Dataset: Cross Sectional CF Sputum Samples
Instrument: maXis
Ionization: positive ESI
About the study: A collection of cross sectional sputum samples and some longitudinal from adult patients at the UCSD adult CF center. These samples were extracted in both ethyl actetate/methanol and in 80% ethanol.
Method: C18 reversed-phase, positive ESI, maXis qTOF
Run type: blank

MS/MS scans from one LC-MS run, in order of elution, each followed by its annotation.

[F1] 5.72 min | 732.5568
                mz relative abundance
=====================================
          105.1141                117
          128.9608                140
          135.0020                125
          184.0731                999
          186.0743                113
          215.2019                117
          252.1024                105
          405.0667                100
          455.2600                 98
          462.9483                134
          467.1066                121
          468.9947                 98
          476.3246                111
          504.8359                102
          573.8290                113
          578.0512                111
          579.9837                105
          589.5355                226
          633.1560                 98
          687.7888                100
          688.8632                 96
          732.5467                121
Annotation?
Level 3: PC 32:1 | C40H78NO8P | [M+H]+.
Peak assignments: 128.9608: C3NO3P+•; 215.2019: C13H27O2+; 252.1024: C16H14NO2+; 732.5467: precursor

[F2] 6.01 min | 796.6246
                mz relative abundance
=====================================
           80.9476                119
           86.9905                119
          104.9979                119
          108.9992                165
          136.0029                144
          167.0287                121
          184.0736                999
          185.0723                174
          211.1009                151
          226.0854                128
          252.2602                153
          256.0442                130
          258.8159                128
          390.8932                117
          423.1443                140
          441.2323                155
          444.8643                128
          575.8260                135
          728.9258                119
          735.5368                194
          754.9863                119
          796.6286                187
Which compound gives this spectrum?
ether phosphatidylcholine; PC O-38:4; C46H86NO7P; [M+H]+.

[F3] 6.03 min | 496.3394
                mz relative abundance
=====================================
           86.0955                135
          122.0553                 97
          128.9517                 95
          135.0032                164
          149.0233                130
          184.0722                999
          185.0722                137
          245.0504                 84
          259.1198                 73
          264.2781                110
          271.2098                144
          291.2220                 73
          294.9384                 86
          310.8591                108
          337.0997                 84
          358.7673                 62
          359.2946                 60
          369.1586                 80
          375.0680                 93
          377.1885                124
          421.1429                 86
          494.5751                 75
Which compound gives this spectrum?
Ion formula C24H51NO7P+; adduct and structure open. Likely class: Glycerophospholipids.
Peak assignments: 86.0955: C5H12N+; 149.0233: C8H5O3+

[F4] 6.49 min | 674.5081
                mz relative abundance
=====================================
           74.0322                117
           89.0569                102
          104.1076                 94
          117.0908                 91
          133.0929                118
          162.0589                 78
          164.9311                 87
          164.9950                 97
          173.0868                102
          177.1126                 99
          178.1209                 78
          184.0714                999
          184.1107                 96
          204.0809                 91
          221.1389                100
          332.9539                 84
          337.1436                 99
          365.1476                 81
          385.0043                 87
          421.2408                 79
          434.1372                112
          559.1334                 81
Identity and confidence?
Level 4: C37H73NO7P+.
Peak assignments: 104.1076: C5H14NO+; 117.0908: C6H13O2+; 164.9950: C4H6O5P+; 204.0809: C15H10N+

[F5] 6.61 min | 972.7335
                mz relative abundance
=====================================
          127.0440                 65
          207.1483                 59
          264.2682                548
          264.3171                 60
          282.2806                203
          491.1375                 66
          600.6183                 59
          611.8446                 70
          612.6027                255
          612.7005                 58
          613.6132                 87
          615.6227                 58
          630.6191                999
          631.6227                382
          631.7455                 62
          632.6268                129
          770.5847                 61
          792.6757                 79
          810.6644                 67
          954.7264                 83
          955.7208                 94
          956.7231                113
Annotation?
C54H102NO13+; most likely C54H101NO13 as [M+H]+. No structure assigned.
Peak assignments: 264.2682: C18H34N+; 282.2806: C18H36NO+; 613.6132: C39H81O4+; 630.6191: C42H80NO2+; 792.6757: C48H90NO7+; 954.7264: C54H100NO12+

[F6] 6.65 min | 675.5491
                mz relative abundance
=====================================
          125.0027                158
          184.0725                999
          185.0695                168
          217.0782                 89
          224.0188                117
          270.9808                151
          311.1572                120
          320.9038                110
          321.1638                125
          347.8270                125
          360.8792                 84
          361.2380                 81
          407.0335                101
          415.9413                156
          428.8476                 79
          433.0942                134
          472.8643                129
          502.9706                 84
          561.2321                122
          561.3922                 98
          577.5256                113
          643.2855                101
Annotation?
Unknown.

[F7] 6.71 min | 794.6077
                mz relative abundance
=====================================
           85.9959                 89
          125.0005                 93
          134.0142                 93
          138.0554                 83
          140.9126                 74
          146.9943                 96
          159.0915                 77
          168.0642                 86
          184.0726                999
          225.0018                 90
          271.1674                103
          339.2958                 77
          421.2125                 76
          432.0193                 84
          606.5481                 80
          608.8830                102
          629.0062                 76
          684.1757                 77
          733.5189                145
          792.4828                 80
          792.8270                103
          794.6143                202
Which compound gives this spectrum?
Level 3: PC O-38:5 | C46H84NO7P | [M+H]+.
Peak assignments: 125.0005: C2H6O4P+; 138.0554: C7H8NO2+; 421.2125: C23H34O5P+; 606.5481: C38H72NO4+; 794.6143: precursor

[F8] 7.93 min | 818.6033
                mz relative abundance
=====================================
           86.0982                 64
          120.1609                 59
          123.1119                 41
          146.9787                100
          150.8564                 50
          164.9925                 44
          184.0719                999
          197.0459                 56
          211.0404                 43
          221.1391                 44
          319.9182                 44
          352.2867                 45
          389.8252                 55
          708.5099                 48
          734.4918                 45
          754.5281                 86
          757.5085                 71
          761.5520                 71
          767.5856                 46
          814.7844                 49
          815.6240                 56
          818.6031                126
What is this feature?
Ion formula C48H85NO7P+; adduct and structure open.
Peak assignments: 211.0404: C13H7O3+; 352.2867: C21H38NO3+; 761.5520: C45H78O7P+; 818.6031: precursor

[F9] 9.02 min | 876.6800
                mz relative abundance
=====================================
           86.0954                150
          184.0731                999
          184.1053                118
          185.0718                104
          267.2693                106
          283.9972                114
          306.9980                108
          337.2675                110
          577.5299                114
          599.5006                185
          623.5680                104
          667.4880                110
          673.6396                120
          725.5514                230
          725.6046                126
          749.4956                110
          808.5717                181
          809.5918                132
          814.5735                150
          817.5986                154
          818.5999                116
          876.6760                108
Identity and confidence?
Lipid: PC O-44:6 (C52H94NO7P, [M+H]+).
Peak assignments: 86.0954: C5H12N+; 267.2693: C18H35O+; 577.5299: C34H74O4P+; 599.5006: C39H67O4+; 725.5514: C42H78O7P+; 818.5999: C48H85NO7P+; 876.6760: precursor

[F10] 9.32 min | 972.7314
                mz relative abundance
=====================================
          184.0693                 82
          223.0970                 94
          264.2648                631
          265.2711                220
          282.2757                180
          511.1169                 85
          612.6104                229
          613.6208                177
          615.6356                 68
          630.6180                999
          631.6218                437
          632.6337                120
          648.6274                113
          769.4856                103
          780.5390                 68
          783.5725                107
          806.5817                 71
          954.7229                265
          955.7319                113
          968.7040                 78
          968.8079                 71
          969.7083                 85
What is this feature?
C54H102NO13+; most likely C54H101NO13 as [M+H]+. No structure assigned.
Peak assignments: 223.0970: C12H15O4+; 612.6104: C42H78NO+; 630.6180: C42H80NO2+; 632.6337: C42H82NO2+; 648.6274: C42H82NO3+; 954.7229: C54H100NO12+; 955.7319: C54H101NO12+•

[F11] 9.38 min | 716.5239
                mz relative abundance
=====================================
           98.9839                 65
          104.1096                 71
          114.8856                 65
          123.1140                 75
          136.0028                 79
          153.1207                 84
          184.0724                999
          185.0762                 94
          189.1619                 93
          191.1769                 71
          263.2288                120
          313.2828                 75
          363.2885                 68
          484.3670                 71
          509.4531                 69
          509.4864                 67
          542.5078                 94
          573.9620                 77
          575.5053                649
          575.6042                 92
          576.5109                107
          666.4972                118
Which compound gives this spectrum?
Ion formula C39H75NO8P+; adduct and structure open.
Peak assignments: 98.9839: H4O4P+; 363.2885: C23H39O3+; 509.4531: C32H61O4+; 575.5053: C37H67O4+

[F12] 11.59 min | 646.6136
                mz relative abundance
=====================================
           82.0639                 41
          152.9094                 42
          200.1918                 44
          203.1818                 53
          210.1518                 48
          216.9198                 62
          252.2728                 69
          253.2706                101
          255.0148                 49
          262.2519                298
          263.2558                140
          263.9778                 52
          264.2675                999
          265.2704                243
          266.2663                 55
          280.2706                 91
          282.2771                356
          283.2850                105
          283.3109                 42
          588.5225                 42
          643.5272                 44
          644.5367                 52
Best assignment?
Head-group and chain ions give ceramide: Cer 18:1;O2/24:2, C42H79NO3, [M+H]+.
Peak assignments: 262.2519: C18H32N+; 264.2675: C18H34N+; 282.2771: C18H36NO+
